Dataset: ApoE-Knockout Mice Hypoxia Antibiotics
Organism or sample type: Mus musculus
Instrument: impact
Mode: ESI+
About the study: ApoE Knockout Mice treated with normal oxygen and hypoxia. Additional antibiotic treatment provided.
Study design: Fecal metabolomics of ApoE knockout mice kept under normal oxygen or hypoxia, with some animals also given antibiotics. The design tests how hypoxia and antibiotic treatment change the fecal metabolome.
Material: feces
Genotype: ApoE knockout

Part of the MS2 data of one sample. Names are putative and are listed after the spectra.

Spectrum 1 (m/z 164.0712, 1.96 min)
77.0382	0.18 (C6H5+ loss of C3H5NO2)
91.0541	0.31 (C7H7+ loss of C2H3NO2)
92.0567	0.19
94.0647	0.50 (C6H8N+ loss of C3H2O2)
95.0341	0.08
96.0405	0.07
103.0561	0.09
104.0510	0.29
105.0264	0.07
106.0606	0.07
108.0815	0.08 (C7H10N+ loss of C2O2)
110.0586	0.12
116.0498	0.19 (C8H6N+ loss of CH4O2)
117.0555	0.21
118.0655	0.73 (C8H8N+ loss of CH2O2)
119.0488	0.27 (C8H7O+ loss of CH3NO)
120.0781	0.09
121.0614	0.10
122.0602	1.00 (C7H8NO+ loss of C2H2O)
123.0421	0.08
123.0647	0.20
128.0503	0.24 (C9H6N+ loss of 2 H2O)
129.0559	0.07
136.0747	0.30 (C8H10NO+ loss of CO)
139.0866	0.10
146.0614	0.59 (C9H8NO+ loss of H2O)
162.0577	0.07
164.0715	0.90 (precursor)
Spectrum 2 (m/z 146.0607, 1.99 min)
45.9689	0.01
74.0175	0.02
75.0229	0.02
77.0388	0.04
79.0295	0.02
79.0918	0.02
80.8957	0.01
91.0532	0.03
93.0547	0.01
101.0392	0.06 (C8H5+ loss of CH3NO)
102.0324	0.05
103.0515	0.01
104.0257	0.02
105.0349	0.04
107.0467	0.03
115.9206	0.02
119.0492	0.05 (C8H7O+ loss of HCN)
120.0445	0.04 (C7H6NO+ loss of C2H2)
121.0686	0.02
127.0427	0.03
127.8777	0.01
127.9002	0.01
128.0499	1.00 (C9H6N+ loss of H2O)
129.0515	0.18
130.0498	0.02
133.1463	0.01
135.0418	0.01
146.0609	0.39 (precursor)
Spectrum 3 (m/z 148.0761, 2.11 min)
77.0328	0.05
78.0288	0.04
79.0477	0.03
79.8921	0.04
91.0521	0.04
93.0596	0.06
94.0500	0.04
94.0641	0.19 (C6H8N+ loss of C3H2O)
96.0423	0.03
102.0325	0.04
103.0533	0.56 (C8H7+ loss of CH3NO)
104.0542	0.06
105.0435	0.03
106.0646	1.00 (C7H8N+ loss of C2H2O)
106.1063	0.03
107.0684	0.15
118.0655	0.13 (C8H8N+ loss of CH2O)
119.0520	0.02
120.0808	0.16 (C8H10N+ loss of CO)
122.0917	0.05
128.0489	0.08
130.0227	0.02
130.0647	0.45 (C9H8N+ loss of H2O)
131.0675	0.06
133.0381	0.04
146.0582	0.10
148.0752	0.21 (precursor)
Spectrum 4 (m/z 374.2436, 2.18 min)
105.0682	0.02
110.0713	0.14 (C5H8N3+)
133.1002	0.01
156.0773	0.12 (C6H10N3O2+)
157.0777	0.01
159.1104	0.01
161.0966	0.01
175.1509	0.01
185.1297	0.01
203.1438	0.16 (C14H19O+ loss of C7H13N3O2)
204.1478	0.03
219.1749	1.00 (C15H23O+ loss of C6H9N3O2)
220.1781	0.13
221.1811	0.02
Spectrum 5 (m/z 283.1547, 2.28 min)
91.0543	0.04 (C7H7+ loss of C8H16O5)
105.0340	0.04
105.0693	0.09 (C8H9+ loss of C7H14O5)
107.0495	0.12 (C7H7O+ loss of C8H16O4)
121.0638	0.06 (C8H9O+ loss of C7H14O4)
131.0840	0.03
133.0641	0.03
133.1019	0.04 (C10H13+ loss of C5H10O5)
135.0444	0.11 (C8H7O2+ loss of C7H16O3)
145.0663	0.04
146.0739	0.04
147.0804	0.05 (C10H11O+ loss of C5H12O4)
151.0398	1.00 (C8H7O3+ loss of C7H16O2)
152.0428	0.16
153.0467	0.03
159.0807	0.12
161.0952	0.15 (C11H13O+ loss of C4H10O4)
163.0396	0.39
164.0435	0.07
175.0746	0.23
177.0556	0.21
181.0494	0.28 (C9H9O4+ loss of C6H14O)
182.0547	0.06
187.0760	0.13 (C12H11O2+ loss of C3H12O3)
193.0856	0.14 (C11H13O3+ loss of C4H10O2)
205.0863	0.89 (C12H13O3+ loss of C3H10O2)
206.0903	0.12
219.1026	0.03
Spectrum 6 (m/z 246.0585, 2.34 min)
129.0694	0.25 (C10H9+ loss of C3H3NO2S)
139.0514	0.15
144.0788	0.19
145.0655	0.39 (C10H9O+ loss of C3H3NOS)
156.0804	0.32 (C11H10N+ loss of C2H2O2S)
157.0914	0.20
158.0715	0.20
159.0804	0.28 (C11H11O+ loss of C2HNOS)
160.0764	0.50 (C10H10NO+ loss of C3H2OS)
167.0724	0.19 (C12H9N+•)
169.0527	0.17 (C11H7NO+•)
170.0604	0.18 (C11H8NO+ loss of C2H4OS)
172.0768	0.34 (C11H10NO+ loss of C2H2OS)
173.0842	0.34 (C11H11NO+•)
177.0394	0.17
182.0603	0.27 (C12H8NO+ loss of CH4OS)
184.0763	0.47 (C12H10NO+ loss of CH2OS)
185.0813	0.30
198.0550	0.26 (C12H8NO2+ loss of CH4S)
199.0635	0.29 (C12H9NO2+•)
201.0354	0.23
202.0338	0.17 (C11H8NOS+ loss of C2H4O)
204.0473	0.59 (C11H10NOS+ loss of C2H2O)
212.0715	1.00 (C13H10NO2+ loss of H2S)
213.0780	0.50 (C13H11NO2+•)
228.0481	1.00 (C13H10NOS+ loss of H2O)
231.0346	0.18 (C12H9NO2S+•)
246.0588	0.24 (precursor)
Spectrum 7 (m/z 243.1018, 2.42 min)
93.0681	0.03
94.0756	0.03
95.0482	0.06
103.0533	0.14 (C8H7+ loss of C7H8O3)
104.0602	0.03
105.0331	0.05
105.0695	0.77 (C8H9+ loss of C7H6O3)
106.0716	0.09
107.0486	0.57 (C7H7O+ loss of C8H8O2)
108.0532	0.04
115.0534	0.09 (C9H7+ loss of C6H8O3)
118.0415	0.03
119.0488	0.04
121.0660	0.05 (C8H9O+ loss of C7H6O2)
121.1015	0.03
123.0445	0.48 (C7H7O2+ loss of C8H8O)
131.0468	0.03
133.0648	1.00 (C9H9O+ loss of C6H6O2)
134.0675	0.15
137.0322	0.03
137.0627	0.05
142.1612	0.03
149.0619	0.04
165.0847	0.03
183.0009	0.03
188.0759	0.03
210.1048	0.03
226.2271	0.03
Spectrum 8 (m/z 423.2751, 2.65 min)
119.0856	0.18 (C9H11+)
121.1008	0.14 (C9H13+)
133.1019	0.15 (C10H13+)
135.1183	0.16
145.1003	0.16 (C11H13+)
147.1171	0.31 (C11H15+)
149.1333	0.12 (C11H17+)
157.1015	0.15 (C12H13+)
159.1169	0.21 (C12H15+)
161.1334	0.14 (C12H17+)
163.1116	0.13 (C11H15O+)
171.1160	0.15 (C13H15+)
175.1117	0.18 (C12H15O+)
177.1279	0.18 (C12H17O+)
187.1498	0.12
189.1278	0.14 (C13H17O+)
195.1388	0.21 (C12H19O2+)
225.1649	0.12 (C17H21+ loss of C7H18O6)
229.1584	0.12 (C16H21O+ loss of C8H18O5)
255.1740	0.12
317.2241	0.11
335.2354	0.48
353.2464	0.54
354.2506	0.15
371.2575	0.42
372.2607	0.12
389.2670	1.00
390.2704	0.21
Spectrum 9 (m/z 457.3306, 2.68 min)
95.0854	0.43 (C7H11+)
107.0858	0.29 (C8H11+)
109.1005	0.34 (C8H13+)
119.0862	0.48 (C9H11+)
131.0860	0.30 (C10H11+)
133.1014	0.52 (C10H13+)
135.1166	0.38 (C10H15+)
145.1021	0.57 (C11H13+)
147.1168	0.42 (C11H15+)
149.1328	0.30 (C11H17+)
157.1023	0.33 (C12H13+)
159.1163	0.82 (C12H15+)
161.1332	0.48 (C12H17+)
163.1476	0.42 (C12H19+)
171.1168	0.62 (C13H15+)
173.1323	1.00 (C13H17+)
175.1481	0.50 (C13H19+)
185.1338	0.40 (C14H17+)
187.1485	0.93 (C14H19+)
189.1649	0.46 (C14H21+)
191.1432	0.38 (C13H19O+)
199.1475	0.40 (C15H19+)
201.1651	0.74 (C15H21+)
205.1597	0.33 (C14H21O+)
213.1623	0.40
215.1436	0.27
233.1544	0.45 (C15H21O2+)
439.3185	0.30 (C29H43O3+ loss of H2O)
Spectrum 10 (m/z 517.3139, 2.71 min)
107.0849	0.48 (C8H11+)
109.1003	0.44 (C8H13+)
119.0858	0.66 (C9H11+)
121.1011	0.46 (C9H13+)
145.1018	0.46 (C11H13+)
147.1166	0.40 (C11H15+)
159.1171	0.72 (C12H15+)
161.1327	0.40 (C12H17+)
163.1511	0.34
168.1021	0.34
173.1323	0.76 (C13H17+)
175.1483	0.93 (C13H19+)
176.1527	0.37
177.1636	0.40 (C13H21+)
185.1331	0.41 (C14H17+)
187.1484	1.00 (C14H19+)
189.1633	0.36 (C14H21+)
191.1438	0.48 (C13H19O+)
215.1420	0.56 (C15H19O+)
219.1380	0.42 (C14H19O2+)
221.1544	0.37 (C14H21O2+)
228.0457	0.39
233.1549	0.44 (C15H21O2+)
407.2927	0.64 (C28H39O2+ loss of C2H6O5)
425.3055	0.77 (C28H41O3+ loss of C2H4O4)
435.2891	0.45 (C29H39O3+ loss of CH6O4)
453.2983	0.57 (C29H41O4+ loss of CH2O2 + H2O)
515.3542	0.40
Spectrum 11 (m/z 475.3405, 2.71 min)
95.0852	0.42 (C7H11+)
107.0854	0.63 (C8H11+)
109.1018	0.28 (C8H13+)
119.0853	0.56 (C9H11+)
121.1010	0.34 (C9H13+)
131.0845	0.31 (C10H11+)
133.1013	0.75 (C10H13+)
135.1168	0.30 (C10H15+)
145.1012	0.43 (C11H13+)
147.1158	0.39
149.1325	0.40 (C11H17+)
159.1169	0.64 (C12H15+)
161.1328	0.65 (C12H17+)
163.1495	0.42 (C12H19+)
171.1161	0.32 (C13H15+)
173.1327	0.71 (C13H17+)
175.1492	0.66 (C13H19+)
177.1635	0.28 (C13H21+)
185.1325	0.40 (C14H17+)
187.1485	1.00 (C14H19+)
189.1645	0.47 (C14H21+)
193.1590	0.25 (C13H21O+)
199.1480	0.41 (C15H19+)
201.1649	0.55 (C15H21+)
219.1353	0.32
233.1541	0.47
393.3168	0.28 (C28H41O+ loss of CH6O4)
439.3175	0.31
Spectrum 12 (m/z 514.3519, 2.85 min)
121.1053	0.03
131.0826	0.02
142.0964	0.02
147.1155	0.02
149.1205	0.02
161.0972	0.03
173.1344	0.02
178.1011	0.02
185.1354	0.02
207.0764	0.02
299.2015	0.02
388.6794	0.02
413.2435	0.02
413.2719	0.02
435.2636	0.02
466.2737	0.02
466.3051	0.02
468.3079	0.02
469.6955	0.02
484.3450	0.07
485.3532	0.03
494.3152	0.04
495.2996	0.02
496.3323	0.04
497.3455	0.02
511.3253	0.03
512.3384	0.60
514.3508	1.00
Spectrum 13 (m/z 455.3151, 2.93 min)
105.0700	0.27 (C8H9+)
107.0859	0.30 (C8H11+)
109.1004	0.27 (C8H13+)
119.0852	0.50 (C9H11+)
121.1008	0.38 (C9H13+)
133.1010	0.66 (C10H13+)
145.1017	0.66 (C11H13+)
147.1177	0.75 (C11H15+)
149.1330	0.34 (C11H17+)
157.1018	0.34 (C12H13+)
159.1171	1.00 (C12H15+)
161.1332	0.60 (C12H17+)
163.1483	0.36 (C12H19+)
171.1175	0.52 (C13H15+)
173.1321	0.62 (C13H17+)
175.1484	0.86 (C13H19+)
185.1319	0.72 (C14H17+)
187.1486	0.88 (C14H19+)
189.1277	0.32 (C13H17O+)
189.1638	0.44 (C14H21+)
199.1473	0.40 (C15H19+)
201.1642	0.52 (C15H21+)
203.1438	0.66
205.1594	0.25 (C14H21O+)
231.1378	0.26
245.1534	0.25 (C16H21O2+)
271.1709	0.35
437.3035	0.39
Spectrum 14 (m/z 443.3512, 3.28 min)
95.0859	0.42 (C7H11+)
105.0703	0.46
107.0848	0.28 (C8H11+)
109.1020	0.50 (C8H13+)
119.0862	0.80 (C9H11+)
121.1012	0.65 (C9H13+)
133.1018	1.00 (C10H13+)
135.1159	0.24 (C10H15+)
145.1017	0.60 (C11H13+)
147.1171	0.63 (C11H15+)
149.1324	0.53 (C11H17+)
159.1189	0.24
161.1330	0.37 (C12H17+)
173.1332	0.49 (C13H17+)
175.1495	0.77 (C13H19+)
177.1636	0.73 (C13H21+)
178.1670	0.34
185.1335	0.28 (C14H17+)
187.1484	0.76 (C14H19+)
189.1637	0.76 (C14H21+)
199.1475	0.38
201.1634	0.52 (C15H21+)
203.1801	0.58 (C15H23+)
217.1603	0.25
233.1526	0.41
249.1861	0.33
407.3311	0.24 (C29H43O+ loss of 2 H2O)
425.3411	0.37 (C29H45O2+ loss of H2O)
Spectrum 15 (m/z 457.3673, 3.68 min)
91.0541	0.34 (C7H7+)
95.0853	0.87 (C7H11+)
105.0695	0.35 (C8H9+)
107.0850	0.83 (C8H11+)
109.1014	0.71 (C8H13+)
119.0857	0.42 (C9H11+)
121.1014	0.71 (C9H13+)
133.1016	0.58 (C10H13+)
135.1172	0.95 (C10H15+)
145.1003	0.49 (C11H13+)
147.1159	0.58 (C11H15+)
149.1321	0.70 (C11H17+)
159.1171	0.66 (C12H15+)
161.1331	0.67 (C12H17+)
163.1477	0.82 (C12H19+)
173.1331	0.54 (C13H17+)
175.1493	0.92 (C13H19+)
177.1647	0.48 (C13H21+)
187.1480	0.51 (C14H19+)
189.1647	0.51 (C14H21+)
191.1786	0.35 (C14H23+)
201.1644	1.00 (C15H21+)
203.1791	0.87 (C15H23+)
205.1575	0.30 (C14H21O+)
215.1793	0.32 (C16H23+)
219.1737	0.57 (C15H23O+)
245.1913	0.30 (C17H25O+)
421.3455	0.44 (C30H45O+ loss of 2 H2O)
Spectrum 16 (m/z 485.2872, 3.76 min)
85.1063	0.01
95.0862	0.05
96.0912	0.01
97.1037	0.02
98.9845	0.08
103.0760	0.02
109.1002	0.02 (C8H13+)
109.1279	0.01
123.1199	0.02
125.1300	0.01
137.0025	0.02
139.1524	0.02
155.0118	0.16
157.0204	0.02
173.0220	0.04 (C3H10O6P+)
229.0479	0.01
230.1628	0.01
237.2183	0.01
239.2395	0.06
240.2388	0.01
247.0564	0.01
257.2466	0.03 (C16H33O2+)
275.2645	0.01
313.2744	1.00 (C19H37O3+ loss of C3H9O6P)
314.2758	0.20
315.2817	0.03
449.2674	0.01 (C22H42O7P+ loss of 2 H2O)
483.3434	0.11
Spectrum 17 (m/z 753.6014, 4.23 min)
109.1015	0.08 (C8H13+)
124.1158	0.06
135.1153	0.12
146.9793	0.06
149.1316	0.17 (C11H17+)
151.1119	0.10 (C10H15O+)
151.1515	0.07
155.1133	0.06
163.1480	0.13 (C12H19+)
177.1645	0.15 (C13H21+)
181.1229	0.08 (C11H17O2+)
184.0738	0.78
191.1796	0.12 (C14H23+)
195.1374	0.23 (C12H19O2+)
205.1555	0.09
209.1527	0.16 (C13H21O2+)
219.2184	0.07
223.1695	0.08 (C14H23O2+)
231.2136	0.06
249.1832	0.18
259.2080	0.08 (C18H27O+)
259.2448	0.06
263.2028	0.13 (C17H27O2+)
323.2740	0.15 (C24H35+)
341.2835	0.20 (C24H37O+)
342.2832	0.07
359.2941	1.00 (C24H39O2+)
360.2947	0.28
Spectrum 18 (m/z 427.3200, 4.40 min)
101.0555	0.05
105.0744	0.05
107.0868	0.06 (C8H11+)
117.0706	0.05 (C9H9+)
119.0874	0.05
121.1015	0.09 (C9H13+)
123.0803	0.05 (C8H11O+)
135.0786	0.06
135.1185	0.11
149.0988	0.07
151.0760	1.00 (C9H11O2+)
152.0782	0.12
159.1193	0.05
169.0253	0.06
177.0889	0.12
177.1647	0.05 (C13H21+)
178.0936	0.05
178.1683	0.05
183.1359	0.06
187.1418	0.05
189.0031	0.06
191.1075	0.27 (C12H15O2+)
192.1098	0.09
197.1320	0.05 (C15H17+)
203.1757	0.06
205.1238	0.18 (C13H17O2+)
354.1378	0.05
409.3143	0.07
Spectrum 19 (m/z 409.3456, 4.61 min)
93.0720	0.19
105.0694	0.20 (C8H9+)
107.0836	0.19
109.1009	0.27 (C8H13+)
119.0861	0.16 (C9H11+)
121.1001	0.16
131.0869	0.25 (C10H11+)
135.1184	0.24
145.1019	0.38 (C11H13+)
147.1163	0.28 (C11H15+)
149.1329	0.17 (C11H17+)
159.1180	0.37 (C12H15+)
161.1333	0.34 (C12H17+)
165.0919	0.24
173.1325	0.41 (C13H17+)
175.1476	0.36 (C13H19+)
177.1278	0.23 (C12H17O+)
177.1631	0.29 (C13H21+)
187.1457	0.22
189.1659	0.25
199.1467	0.19
201.1631	0.58 (C15H21+)
203.1786	0.64 (C15H23+)
215.1807	0.35 (C16H23+ loss of C13H22O)
241.1962	0.20 (C18H25+ loss of C11H20O)
243.2151	0.26
391.3350	0.31 (C29H43+ loss of H2O)
409.3447	1.00 (precursor)
Spectrum 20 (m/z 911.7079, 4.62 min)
97.0992	0.02
138.0552	0.02
206.1604	0.02
227.1050	0.02
305.9791	0.02
457.3313	0.02
466.9805	0.02
467.0436	0.02
467.1808	0.01
467.3484	1.00 (C29H48NaO3+)
467.4879	0.02
467.7372	0.01
467.9135	0.01
468.3523	0.34
469.3592	0.07
479.1989	0.02
485.3014	0.02
485.3583	0.12 (C29H50NaO4+)
486.3600	0.03
487.3553	0.02
493.7542	0.02
501.3538	0.01
508.3753	0.04
517.7747	0.02
686.9886	0.02
708.3270	0.02
725.5491	0.02
776.8682	0.02
Spectrum 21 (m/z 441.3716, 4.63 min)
95.0878	0.60
105.0706	0.50 (C8H9+)
107.0853	0.69 (C8H11+)
109.1003	0.35 (C8H13+)
119.0859	0.48 (C9H11+)
121.1010	0.42 (C9H13+)
123.1169	0.35 (C9H15+)
133.1018	0.46 (C10H13+)
135.1183	0.39
145.1000	0.21
147.1172	0.23 (C11H15+)
149.1327	0.50 (C11H17+)
159.1172	0.49 (C12H15+)
161.1325	0.62 (C12H17+)
163.1474	0.47 (C12H19+)
164.1511	0.22
173.1328	0.27 (C13H17+)
175.1495	0.43 (C13H19+)
177.1649	0.70 (C13H21+)
187.1510	0.24
189.1638	0.50 (C14H21+)
201.1652	0.35 (C15H21+)
203.1800	1.00 (C15H23+)
204.1846	0.20
215.1788	0.47 (C16H23+)
221.1927	0.26
229.1977	0.51
257.2266	0.22 (C19H29+ loss of C11H20O2)
Spectrum 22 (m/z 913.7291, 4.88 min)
135.1193	0.10
139.1124	0.09 (C9H15O+)
149.1319	0.08 (C11H17+)
175.1479	0.11 (C13H19+)
177.1652	0.10 (C13H21+)
187.1485	0.08 (C14H19+)
189.1660	0.08
201.1648	0.14 (C15H21+)
205.1672	0.08
207.1763	0.08 (C14H23O+)
215.1770	0.10
219.1754	0.26 (C15H23O+)
231.1732	0.20 (C16H23O+)
233.1884	0.09
245.1916	0.41 (C17H25O+)
246.1970	0.08
257.1936	0.11
273.2224	0.09 (C19H29O+)
285.2204	0.08 (C20H29O+)
381.3208	0.10
403.3351	0.13 (C30H43+)
409.3419	0.12
421.3474	0.34 (C30H45O+)
422.3492	0.12
439.3572	1.00 (C30H47O2+)
440.3596	0.24
457.3707	0.23 (C30H49O3+)
458.3661	0.10

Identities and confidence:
1 (164.0712): Composition C9H10NO2+; not identified further.
2 (146.0607): Composition C9H8NO+; not identified further.
3 (148.0761): Composition C9H10NO+; not identified further.
4 (374.2436): Ion C21H32N3O3+, likely [M+H]+ of C21H31N3O3; structure open.
Candidates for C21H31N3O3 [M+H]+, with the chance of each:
- CC(C)(C)c1cc(CNC(Cc2cnc[nH]2)C(=O)O)cc(C(C)(C)C)c1O (in silico) (20%)
- not listed (80%)
5 (283.1547): Ion C15H23O5+, likely [M+H]+ of C15H22O5; structure open.
6 (246.0585): Formula only (level 4): ion C13H12NO2S+; adduct uncertain.
7 (243.1018): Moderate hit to Equol, Oc1ccc(C2COc3cc(O)ccc3C2)cc1; C15H14O3 as [M+H]+. The formula is firmer than the structure.
8 (423.2751): Level 3: related to the [M+H]+ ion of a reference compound, CC(CCC(=O)O)C1CCC2C3C(=O)C(O)C4CC(O)CCC4(C)C3CCC12C, with +O (+15.9949 Da). Formula C24H38O6, [M+H]+. Reads as an extra oxygen (hydroxylated or oxidized form). Treat the relationship as a lead only.
9 (457.3306): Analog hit: Platanic acid | CC(=O)C1CCC2(C(=O)O)CCC3(C)C(CCC4C5(C)CCC(O)C(C)(C)C5CCC43C)C12 | [M+H]+ | delta -2.0157 | -H2. So [M+H]+ of C29H44O4. The formula is firmer than the structure.
10 (517.3139): Ion C30H45O7+, likely [M+H]+ of C30H44O7; structure open.
11 (475.3405): Level 3: related to the [M+H]+ ion of ilexgeninA, CC1CCC2(C(=O)O)CCC3(C)C(=CCC4C5(C)CCC(O)C(C)(C(=O)O)C5CCC43C)C2C1(C)O, with -CO (-27.9949 Da). Ion C29H47O5+, neutral C29H46O5. The link is tentative.
12 (514.3519): Unknown.
13 (455.3151): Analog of Machaerogenin (CC1(CO)CC2C3=CCC4C5(C)CCC(O)C(C)(C)C5CCC4(C)C3(C)CCC23CC1OC3=O); mass difference -16.0313, -CH4. So [M+H]+ of C29H42O4. The scaffold is a hypothesis.
14 (443.3512): Level 3: related to the [M+H-H2O]+ ion of arjunic acid, CC1(C)CCC2(C(=O)O)CCC3(C)C(=CCC4C5(C)CC(O)C(O)C(C)(C)C5CCC43C)C2C1O, with -CO (-27.9949 Da). That gives C29H47O3+. The link is tentative.
15 (457.3673): Ion C30H49O3+, likely [M+H]+ of C30H48O3; structure open.
16 (485.2872): Tentative: LPG 16:0 (C22H45O9P, [M+H]+).
17 (753.6014): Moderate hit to Lithocholic acid, CC(CCC(=O)O)C1CCC2C3CCC4CC(O)CCC4(C)C3CCC12C; C24H40O3 as [2M+H]+. The formula is firmer than the structure.
18 (427.3200): Composition C28H43O3+; not identified further.
19 (409.3456): Composition C29H45O+; not identified further.
20 (911.7079): Composition C58H96NaO6+; not identified further. This ion alone may not settle the call.
21 (441.3716): Composition C30H49O2+; not identified further.
22 (913.7291): Composition C60H97O6+; not identified further.
